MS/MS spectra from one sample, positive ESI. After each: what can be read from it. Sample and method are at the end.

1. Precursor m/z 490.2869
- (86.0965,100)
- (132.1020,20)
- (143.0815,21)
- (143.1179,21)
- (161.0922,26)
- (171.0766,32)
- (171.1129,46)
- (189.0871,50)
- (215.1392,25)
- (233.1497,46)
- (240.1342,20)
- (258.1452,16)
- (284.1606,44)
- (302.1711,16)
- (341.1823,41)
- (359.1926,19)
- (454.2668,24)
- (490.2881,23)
Ion C21H40N5O8+, likely [M+H]+ of C21H39N5O8; structure open. Estimated probability 0.99. Retention 3.3 min.
Assigned peaks: 86.0965 C5H12N+; 132.1020 C6H14NO2+; 143.0815 C6H11N2O2+; 143.1179 C7H15N2O+; 161.0922 C6H13N2O3+; 171.0766 C7H11N2O3+; 171.1129 C8H15N2O2+; 189.0871 C7H13N2O4+; 215.1392 C10H19N2O3+; 233.1497 C10H21N2O4+; 240.1342 C11H18N3O3+; 258.1452 C11H20N3O4+; 284.1606 C13H22N3O4+; 302.1711 C13H24N3O5+ (loss of C8H16N2O3); 341.1823 C15H25N4O5+ (loss of C6H15NO3); 359.1926 C15H27N4O6+ (loss of C6H13NO2); 454.2668 C21H36N5O6+ (loss of 2 H2O); 490.2881 C21H40N5O8+ precursor

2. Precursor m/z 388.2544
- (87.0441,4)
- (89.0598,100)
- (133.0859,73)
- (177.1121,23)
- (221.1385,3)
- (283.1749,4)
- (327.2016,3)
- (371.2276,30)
Octaethylene glycol, OCCOCCOCCOCCOCCOCCOCCOCCO; C16H34O9, [M+NH4]+. No standard was run. Estimated probability 0.92. Retention 3.3 min.
Assigned peaks: 89.0598 C4H9O2+; 133.0859 C6H13O3+; 177.1121 C8H17O4+; 371.2276 C16H35O9+ (loss of NH3)
Candidates for C16H34O9 [M+NH4]+, with the chance of each: Octaethylene glycol, OCCOCCOCCOCCOCCOCCOCCOCCO, p=0.92; none of these, p=0.08

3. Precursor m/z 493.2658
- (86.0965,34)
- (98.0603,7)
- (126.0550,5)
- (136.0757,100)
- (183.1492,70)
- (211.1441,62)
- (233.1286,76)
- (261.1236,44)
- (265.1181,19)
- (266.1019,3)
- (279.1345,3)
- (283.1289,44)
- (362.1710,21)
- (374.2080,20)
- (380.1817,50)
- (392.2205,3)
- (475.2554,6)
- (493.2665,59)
Ion C24H37N4O7+, likely [M+H]+ of C24H36N4O7; structure open. Estimated probability 1.00. Retention 3.4 min.
Assigned peaks: 86.0965 C5H12N+; 98.0603 C5H8NO+; 126.0550 C6H8NO2+; 136.0757 C8H10NO+; 183.1492 C10H19N2O+; 211.1441 C11H19N2O2+; 233.1286 C13H17N2O2+; 261.1236 C14H17N2O3+; 265.1181 C13H17N2O4+; 283.1289 C13H19N2O5+; 362.1710 C18H24N3O5+ (loss of C6H13NO2); 374.2080 C20H28N3O4+ (loss of C4H9NO3); 380.1817 C18H26N3O6+ (loss of C6H11NO); 475.2554 C24H35N4O6+ (loss of H2O); 493.2665 C24H37N4O7+ precursor
Candidates for C24H36N4O7 [M+H]+, with the chance of each: CC(C)CC(N)C(=O)N1CCCC1C(=O)NC(Cc1ccc(O)cc1)C(=O)NC(C(=O)O)C(C)O (in silico), p=0.09; CCC(C)C(N)C(=O)N1CCCC1C(=O)NC(Cc1ccc(O)cc1)C(=O)NC(C(=O)O)C(C)O (in silico), p=0.04; none of these, p=0.87

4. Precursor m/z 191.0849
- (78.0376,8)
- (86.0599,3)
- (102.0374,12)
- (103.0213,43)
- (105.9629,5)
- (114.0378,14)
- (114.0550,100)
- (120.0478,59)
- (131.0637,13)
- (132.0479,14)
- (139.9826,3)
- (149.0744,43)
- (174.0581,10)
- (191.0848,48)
Composition C7H15N2O2S+; not identified further. Estimated probability 1.00. Retention 3.4 min.
Assigned peaks: 78.0376 C2H8NS+ (loss of C5H7NO2); 102.0374 C4H8NS+ (loss of C3H7NO2); 103.0213 C4H7OS+ (loss of C3H8N2O); 114.0378 C5H8NS+ (loss of C2H7NO2); 114.0550 C5H8NO2+ (loss of C2H7NS); 120.0478 C4H10NOS+ (loss of C3H5NO); 131.0637 C5H11N2S+ (loss of C2H4O2); 132.0479 C5H10NOS+ (loss of C2H5NO); 149.0744 C5H13N2OS+ (loss of C2H2O); 174.0581 C7H12NO2S+ (loss of NH3); 191.0848 C7H15N2O2S+ precursor

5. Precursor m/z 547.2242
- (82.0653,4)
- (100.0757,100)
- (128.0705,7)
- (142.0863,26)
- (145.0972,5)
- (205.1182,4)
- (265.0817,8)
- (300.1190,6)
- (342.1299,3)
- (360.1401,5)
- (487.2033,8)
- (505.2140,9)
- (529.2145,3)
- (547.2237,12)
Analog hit: Aerobactin | CC(=O)N(O)CCCCC(NC(=O)CC(O)(CC(=O)NC(CCCCN(O)C(C)=O)C(=O)O)C(=O)O)C(=O)O | [M+H]+ | delta -18.0106 | -H2O. That gives C22H35N4O12+. Treat the relationship as a lead only. Retention 3.4 min.
Assigned peaks: 82.0653 C5H8N+; 100.0757 C5H10NO+; 128.0705 C6H10NO2+; 142.0863 C7H12NO2+; 145.0972 C6H13N2O2+; 205.1182 C8H17N2O4+; 265.0817 C12H13N2O5+; 300.1190 C12H18N3O6+; 342.1299 C14H20N3O7+; 360.1401 C14H22N3O8+ (loss of C8H13NO4); 487.2033 C20H31N4O10+ (loss of C2H4O2); 505.2140 C20H33N4O11+ (loss of C2H2O); 529.2145 C22H33N4O11+ (loss of H2O); 547.2237 C22H35N4O12+ precursor

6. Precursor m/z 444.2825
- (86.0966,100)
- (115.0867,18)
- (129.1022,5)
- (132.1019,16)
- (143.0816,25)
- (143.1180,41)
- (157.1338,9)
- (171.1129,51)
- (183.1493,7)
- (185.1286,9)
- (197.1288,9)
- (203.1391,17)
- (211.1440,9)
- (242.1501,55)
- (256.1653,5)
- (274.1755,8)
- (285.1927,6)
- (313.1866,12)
Ion C20H38N5O6+, likely [M+H]+ of C20H37N5O6; structure open. Estimated probability 0.93. Retention 3.4 min.
Assigned peaks: 86.0966 C5H12N+; 115.0867 C5H11N2O+; 129.1022 C6H13N2O+; 132.1019 C6H14NO2+; 143.0816 C6H11N2O2+; 143.1180 C7H15N2O+; 157.1338 C8H17N2O+; 171.1129 C8H15N2O2+; 183.1493 C10H19N2O+; 185.1286 C9H17N2O2+; 197.1288 C10H17N2O2+; 203.1391 C9H19N2O3+; 211.1440 C11H19N2O2+; 242.1501 C11H20N3O3+; 256.1653 C12H22N3O3+ (loss of C8H16N2O3); 274.1755 C12H24N3O4+ (loss of C8H14N2O2); 285.1927 C13H25N4O3+ (loss of C7H13NO3); 313.1866 C14H25N4O4+ (loss of C6H13NO2)

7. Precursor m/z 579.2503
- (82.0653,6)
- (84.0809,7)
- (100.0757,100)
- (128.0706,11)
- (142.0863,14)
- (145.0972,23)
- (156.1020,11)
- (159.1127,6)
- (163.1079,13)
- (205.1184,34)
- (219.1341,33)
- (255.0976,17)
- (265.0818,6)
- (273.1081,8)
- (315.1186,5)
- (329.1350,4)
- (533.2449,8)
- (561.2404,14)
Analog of Aerobactin (CC(=O)N(O)CCCCC(NC(=O)CC(O)(CC(=O)NC(CCCCN(O)C(C)=O)C(=O)O)C(=O)O)C(=O)O); mass difference +14.0157, +CH2. Ion C23H39N4O13+, neutral C23H38N4O13. Probably one more CH2 (methylated form or homolog); the site is not known. The link is tentative. Retention 3.4 min.
Assigned peaks: 82.0653 C5H8N+; 84.0809 C5H10N+; 100.0757 C5H10NO+; 128.0706 C6H10NO2+; 142.0863 C7H12NO2+; 145.0972 C6H13N2O2+; 156.1020 C8H14NO2+; 159.1127 C7H15N2O2+; 163.1079 C6H15N2O3+; 205.1184 C8H17N2O4+; 219.1341 C9H19N2O4+; 255.0976 C11H15N2O5+; 265.0818 C12H13N2O5+; 273.1081 C11H17N2O6+; 315.1186 C13H19N2O7+; 329.1350 C14H21N2O7+; 533.2449 C22H37N4O11+ (loss of CH2O2); 561.2404 C23H37N4O12+ (loss of H2O)

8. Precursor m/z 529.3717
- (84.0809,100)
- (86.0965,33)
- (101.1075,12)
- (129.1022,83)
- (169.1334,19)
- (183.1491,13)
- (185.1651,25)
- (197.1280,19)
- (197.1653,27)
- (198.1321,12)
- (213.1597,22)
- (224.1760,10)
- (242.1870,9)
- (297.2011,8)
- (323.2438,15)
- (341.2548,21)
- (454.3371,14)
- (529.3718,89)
Ion C25H49N6O6+, likely [M+H]+ of C25H48N6O6; structure open. Estimated probability 0.99. Retention 3.4 min.
Assigned peaks: 84.0809 C5H10N+; 86.0965 C5H12N+; 101.1075 C5H13N2+; 129.1022 C6H13N2O+; 169.1334 C9H17N2O+; 183.1491 C10H19N2O+; 185.1651 C10H21N2O+; 197.1280 C10H17N2O2+; 197.1653 C11H21N2O+; 213.1597 C11H21N2O2+; 224.1760 C12H22N3O+; 242.1870 C12H24N3O2+; 297.2011 C12H29N2O6+; 341.2548 C17H33N4O3+ (loss of C8H16N2O3); 529.3718 C25H49N6O6+ precursor

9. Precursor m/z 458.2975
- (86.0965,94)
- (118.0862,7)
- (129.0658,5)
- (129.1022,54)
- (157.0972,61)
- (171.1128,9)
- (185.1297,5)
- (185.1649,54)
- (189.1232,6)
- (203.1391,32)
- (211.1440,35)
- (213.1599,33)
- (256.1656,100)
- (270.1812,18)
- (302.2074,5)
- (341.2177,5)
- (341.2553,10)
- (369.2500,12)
Ion C21H40N5O6+, likely [M+H]+ of C21H39N5O6; structure open. Estimated probability 0.98. Retention 3.4 min.
Assigned peaks: 86.0965 C5H12N+; 118.0862 C5H12NO2+; 129.0658 C5H9N2O2+; 129.1022 C6H13N2O+; 157.0972 C7H13N2O2+; 171.1128 C8H15N2O2+; 185.1649 C10H21N2O+; 189.1232 C8H17N2O3+; 203.1391 C9H19N2O3+; 211.1440 C11H19N2O2+; 213.1599 C11H21N2O2+; 256.1656 C12H22N3O3+; 270.1812 C13H24N3O3+ (loss of C8H16N2O3); 302.2074 C14H28N3O4+ (loss of C7H12N2O2); 341.2177 C16H29N4O4+ (loss of C5H11NO2); 341.2553 C17H33N4O3+ (loss of C4H7NO3); 369.2500 C18H33N4O4+ (loss of C3H7NO2)

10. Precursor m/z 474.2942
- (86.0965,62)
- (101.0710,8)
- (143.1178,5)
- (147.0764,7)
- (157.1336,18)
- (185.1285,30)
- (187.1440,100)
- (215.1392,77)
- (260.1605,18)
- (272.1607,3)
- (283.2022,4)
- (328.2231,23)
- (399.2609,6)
Ion C21H40N5O7+, likely [M+H]+ of C21H39N5O7; structure open. Estimated probability 1.00. Retention 3.4 min.
Assigned peaks: 86.0965 C5H12N+; 101.0710 C4H9N2O+; 143.1178 C7H15N2O+; 147.0764 C5H11N2O3+; 157.1336 C8H17N2O+; 185.1285 C9H17N2O2+; 187.1440 C9H19N2O2+; 215.1392 C10H19N2O3+; 260.1605 C11H22N3O4+; 328.2231 C16H30N3O4+ (loss of C5H10N2O3); 399.2609 C19H35N4O5+ (loss of C2H5NO2)

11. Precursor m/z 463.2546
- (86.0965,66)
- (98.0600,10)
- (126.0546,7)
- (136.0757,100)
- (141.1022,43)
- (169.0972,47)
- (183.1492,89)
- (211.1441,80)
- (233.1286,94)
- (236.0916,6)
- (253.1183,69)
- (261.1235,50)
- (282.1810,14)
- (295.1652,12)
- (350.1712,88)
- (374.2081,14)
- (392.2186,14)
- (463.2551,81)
Ion C23H35N4O6+, likely [M+H]+ of C23H34N4O6; structure open. Estimated probability 1.00. Retention 3.5 min.
Assigned peaks: 86.0965 C5H12N+; 98.0600 C5H8NO+; 126.0546 C6H8NO2+; 136.0757 C8H10NO+; 141.1022 C7H13N2O+; 169.0972 C8H13N2O2+; 183.1492 C10H19N2O+; 211.1441 C11H19N2O2+; 233.1286 C13H17N2O2+; 236.0916 C12H14NO4+; 253.1183 C12H17N2O4+; 261.1235 C14H17N2O3+; 282.1810 C14H24N3O3+ (loss of C9H11NO3); 295.1652 C15H23N2O4+ (loss of C8H12N2O2); 350.1712 C17H24N3O5+ (loss of C6H11NO); 374.2081 C20H28N3O4+ (loss of C3H7NO2); 392.2186 C20H30N3O5+ (loss of C3H5NO); 463.2551 C23H35N4O6+ precursor

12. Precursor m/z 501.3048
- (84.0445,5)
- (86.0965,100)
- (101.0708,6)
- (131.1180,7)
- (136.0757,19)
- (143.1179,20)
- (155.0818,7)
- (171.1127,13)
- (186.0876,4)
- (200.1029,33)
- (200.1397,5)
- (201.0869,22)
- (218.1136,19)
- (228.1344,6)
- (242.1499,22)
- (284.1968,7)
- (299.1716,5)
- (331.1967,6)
Ion C22H41N6O7+, likely [M+H]+ of C22H40N6O7; structure open. Estimated probability 0.94. Retention 3.5 min.
Assigned peaks: 84.0445 C4H6NO+; 86.0965 C5H12N+; 101.0708 C4H9N2O+; 131.1180 C6H15N2O+; 136.0757 C8H10NO+; 143.1179 C7H15N2O+; 155.0818 C7H11N2O2+; 171.1127 C8H15N2O2+; 186.0876 C7H12N3O3+; 200.1029 C8H14N3O3+; 200.1397 C9H18N3O2+; 201.0869 C8H13N2O4+; 218.1136 C8H16N3O4+; 228.1344 C10H18N3O3+; 242.1499 C11H20N3O3+; 284.1968 C14H26N3O3+; 299.1716 C13H23N4O4+; 331.1967 C14H27N4O5+ (loss of C8H14N2O2)

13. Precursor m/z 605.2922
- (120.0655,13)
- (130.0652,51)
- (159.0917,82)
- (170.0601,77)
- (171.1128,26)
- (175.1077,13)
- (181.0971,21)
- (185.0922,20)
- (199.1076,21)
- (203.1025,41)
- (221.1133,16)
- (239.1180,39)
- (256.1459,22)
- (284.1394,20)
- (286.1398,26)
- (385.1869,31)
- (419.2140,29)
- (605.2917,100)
Ion C28H41N6O9+, likely [M+H]+ of C28H40N6O9; structure open. Estimated probability 0.91. Retention 3.5 min.
Assigned peaks: 120.0655 C4H10NO3+; 130.0652 C9H8N+; 159.0917 C10H11N2+; 170.0601 C11H8NO+; 171.1128 C8H15N2O2+; 175.1077 C7H15N2O3+; 181.0971 C9H13N2O2+; 185.0922 C8H13N2O3+; 199.1076 C9H15N2O3+; 203.1025 C8H15N2O4+; 221.1133 C8H17N2O5+; 239.1180 C15H15N2O+; 256.1459 C17H20O2+•; 284.1394 C16H18N3O2+; 286.1398 C12H20N3O5+; 419.2140 C17H31N4O8+ (loss of C11H10N2O); 605.2917 C28H41N6O9+ precursor
Candidates for C28H40N6O9 [M+H]+, with the chance of each: CC(O)C(NC(=O)C(NC(=O)C(NC(=O)C1CCCN1C(=O)C(N)Cc1c[nH]c2ccccc12)C(C)O)C(C)O)C(=O)O (in silico), p=0.21; none of these, p=0.79

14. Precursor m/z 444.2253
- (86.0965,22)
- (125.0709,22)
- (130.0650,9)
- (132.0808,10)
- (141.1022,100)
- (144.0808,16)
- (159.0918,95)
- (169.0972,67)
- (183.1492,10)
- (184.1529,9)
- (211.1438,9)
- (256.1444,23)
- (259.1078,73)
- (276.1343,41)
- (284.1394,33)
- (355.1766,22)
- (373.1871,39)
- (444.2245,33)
Ion C22H30N5O5+, likely [M+H]+ of C22H29N5O5; structure open. Estimated probability 0.99. Retention 3.5 min.
Assigned peaks: 86.0965 C5H12N+; 125.0709 C6H9N2O+; 130.0650 C9H8N+; 132.0808 C9H10N+; 141.1022 C7H13N2O+; 144.0808 C10H10N+; 159.0918 C10H11N2+; 169.0972 C8H13N2O2+; 183.1492 C10H19N2O+; 211.1438 C11H19N2O2+; 256.1444 C15H18N3O+ (loss of C7H12N2O4); 259.1078 C14H15N2O3+ (loss of C8H15N3O2); 276.1343 C14H18N3O3+ (loss of C8H12N2O2); 284.1394 C16H18N3O2+ (loss of C6H12N2O3); 355.1766 C19H23N4O3+ (loss of C3H7NO2); 373.1871 C19H25N4O4+ (loss of C3H5NO); 444.2245 C22H30N5O5+ precursor
Candidates for C22H29N5O5 [M+H]+, with the chance of each: CC(N)C(=O)N1CCCC1C(=O)NC(Cc1c[nH]c2ccccc12)C(=O)NC(C)C(=O)O (in silico), p=0.21; none of these, p=0.79

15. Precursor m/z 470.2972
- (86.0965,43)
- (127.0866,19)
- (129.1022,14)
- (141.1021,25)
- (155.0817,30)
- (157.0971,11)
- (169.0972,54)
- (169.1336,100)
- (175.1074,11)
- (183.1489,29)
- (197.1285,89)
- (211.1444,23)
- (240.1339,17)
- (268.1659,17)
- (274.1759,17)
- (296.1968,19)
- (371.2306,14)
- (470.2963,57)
Ion C22H40N5O6+, likely [M+H]+ of C22H39N5O6; structure open. Estimated probability 0.93. Retention 3.5 min.
Assigned peaks: 86.0965 C5H12N+; 127.0866 C6H11N2O+; 129.1022 C6H13N2O+; 141.1021 C7H13N2O+; 155.0817 C7H11N2O2+; 157.0971 C7H13N2O2+; 169.0972 C8H13N2O2+; 169.1336 C9H17N2O+; 175.1074 C7H15N2O3+; 183.1489 C10H19N2O+; 197.1285 C10H17N2O2+; 211.1444 C11H19N2O2+; 240.1339 C11H18N3O3+; 268.1659 C13H22N3O3+; 274.1759 C12H24N3O4+ (loss of C10H16N2O2); 296.1968 C15H26N3O3+ (loss of C7H14N2O3); 470.2963 C22H40N5O6+ precursor

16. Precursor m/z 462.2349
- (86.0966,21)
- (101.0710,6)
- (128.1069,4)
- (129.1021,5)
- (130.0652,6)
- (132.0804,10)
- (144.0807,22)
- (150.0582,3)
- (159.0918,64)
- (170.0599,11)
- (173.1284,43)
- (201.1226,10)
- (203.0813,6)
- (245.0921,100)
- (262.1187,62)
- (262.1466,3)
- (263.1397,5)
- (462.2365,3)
Ion C22H32N5O6+, likely [M+H]+ of C22H31N5O6; structure open. Estimated probability 0.98. Retention 3.5 min.
Assigned peaks: 86.0966 C5H12N+; 101.0710 C4H9N2O+; 129.1021 C6H13N2O+; 130.0652 C9H8N+; 132.0804 C9H10N+; 144.0807 C10H10N+; 159.0918 C10H11N2+; 170.0599 C11H8NO+; 173.1284 C8H17N2O2+; 201.1226 C9H17N2O3+; 203.0813 C11H11N2O2+; 245.0921 C13H13N2O3+; 262.1187 C13H16N3O3+; 263.1397 C14H19N2O3+ (loss of C8H13N3O3); 462.2365 C22H32N5O6+ precursor

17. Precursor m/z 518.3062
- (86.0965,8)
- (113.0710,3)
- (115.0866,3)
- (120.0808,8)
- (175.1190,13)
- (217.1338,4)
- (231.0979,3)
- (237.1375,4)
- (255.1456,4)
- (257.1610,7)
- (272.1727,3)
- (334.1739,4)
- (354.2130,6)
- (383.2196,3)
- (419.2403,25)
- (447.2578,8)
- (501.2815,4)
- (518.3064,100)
Ion C25H40N7O5+, likely [M+H]+ of C25H39N7O5; structure open. Estimated probability 0.97. Retention 3.5 min.
Assigned peaks: 86.0965 C5H12N+; 113.0710 C5H9N2O+; 115.0866 C5H11N2O+; 120.0808 C8H10N+; 175.1190 C6H15N4O2+; 217.1338 C13H17N2O+; 255.1456 C11H19N4O3+; 257.1610 C11H21N4O3+; 272.1727 C11H22N5O3+; 334.1739 C15H22N6O3+•; 354.2130 C16H28N5O4+ (loss of C9H12N2O); 383.2196 C20H27N6O2+ (loss of C5H13NO3); 419.2403 C20H31N6O4+ (loss of C5H9NO); 447.2578 C21H33N7O4+•; 501.2815 C25H37N6O5+ (loss of NH3); 518.3064 C25H40N7O5+ precursor
Candidates for C25H39N7O5 [M+H]+, with the chance of each: CC(C)C(NC(=O)C(CCCNC(=N)N)NC(=O)C1CCCN1C(=O)C(N)Cc1ccccc1)C(=O)O (in silico), p=0.14; none of these, p=0.86

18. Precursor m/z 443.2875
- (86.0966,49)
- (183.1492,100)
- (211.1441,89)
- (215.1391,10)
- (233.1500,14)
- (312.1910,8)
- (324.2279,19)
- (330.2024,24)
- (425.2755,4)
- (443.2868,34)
Ion C21H39N4O6+, likely [M+H]+ of C21H38N4O6; structure open. Estimated probability 0.98. Retention 3.5 min.
Assigned peaks: 86.0966 C5H12N+; 183.1492 C10H19N2O+; 211.1441 C11H19N2O2+; 215.1391 C10H19N2O3+; 233.1500 C10H21N2O4+; 312.1910 C15H26N3O4+ (loss of C6H13NO2); 324.2279 C17H30N3O3+ (loss of C4H9NO3); 330.2024 C15H28N3O5+ (loss of C6H11NO); 425.2755 C21H37N4O5+ (loss of H2O); 443.2868 C21H39N4O6+ precursor
Candidates for C21H38N4O6 [M+H]+, with the chance of each: CCC(C)C(N)C(=O)N1CCCC1C(=O)NC(C(=O)NC(C(=O)O)C(C)O)C(C)CC (in silico), p=0.06; CCC(C)C(N)C(=O)N1CCCC1C(=O)NC(CC(C)C)C(=O)NC(C(=O)O)C(C)O (in silico), p=0.04; none of these, p=0.90

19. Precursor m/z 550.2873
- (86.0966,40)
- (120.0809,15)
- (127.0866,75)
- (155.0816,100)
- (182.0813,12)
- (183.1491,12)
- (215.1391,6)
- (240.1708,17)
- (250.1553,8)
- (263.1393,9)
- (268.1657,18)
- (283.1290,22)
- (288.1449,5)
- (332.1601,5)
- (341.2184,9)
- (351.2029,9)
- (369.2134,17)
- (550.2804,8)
Ion C26H40N5O8+, likely [M+H]+ of C26H39N5O8; structure open. Likely class: Polypeptides. Estimated probability 0.99. Retention 3.5 min.
Assigned peaks: 86.0966 C5H12N+; 120.0809 C8H10N+; 127.0866 C6H11N2O+; 155.0816 C7H11N2O2+; 182.0813 C9H12NO3+; 183.1491 C10H19N2O+; 215.1391 C10H19N2O3+; 240.1708 C12H22N3O2+; 250.1553 C13H20N3O2+; 263.1393 C14H19N2O3+; 268.1657 C13H22N3O3+; 283.1290 C13H19N2O5+; 332.1601 C17H22N3O4+; 341.2184 C16H29N4O4+; 351.2029 C17H27N4O4+ (loss of C9H13NO4); 369.2134 C17H29N4O5+ (loss of C9H11NO3)

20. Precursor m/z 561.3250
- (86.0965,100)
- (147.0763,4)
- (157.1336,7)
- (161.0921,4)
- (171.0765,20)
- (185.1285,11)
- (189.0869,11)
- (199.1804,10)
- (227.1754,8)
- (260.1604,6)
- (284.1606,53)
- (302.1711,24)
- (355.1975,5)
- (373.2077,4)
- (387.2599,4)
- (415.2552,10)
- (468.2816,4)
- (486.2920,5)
Ion C24H45N6O9+, likely [M+H]+ of C24H44N6O9; structure open. Likely class: Carboxylic acids and derivatives. Estimated probability 0.99. Retention 3.6 min.
Assigned peaks: 86.0965 C5H12N+; 157.1336 C8H17N2O+; 161.0921 C6H13N2O3+; 171.0765 C7H11N2O3+; 185.1285 C9H17N2O2+; 189.0869 C7H13N2O4+; 199.1804 C11H23N2O+; 227.1754 C12H23N2O2+; 260.1604 C11H22N3O4+; 284.1606 C13H22N3O4+; 302.1711 C13H24N3O5+; 355.1975 C16H27N4O5+; 387.2599 C18H35N4O5+ (loss of C6H10N2O4); 415.2552 C19H35N4O6+ (loss of C5H10N2O3); 468.2816 C22H38N5O6+ (loss of C2H7NO3); 486.2920 C22H40N5O7+ (loss of C2H5NO2)

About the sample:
Organism: Escherichia coli
Instrument: Q Exactive
Preparation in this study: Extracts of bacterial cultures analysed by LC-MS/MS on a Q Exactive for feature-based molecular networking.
This injection: strain: Nissle
Project: LC-MS viewer Example Data E. coli Nissel
Accession: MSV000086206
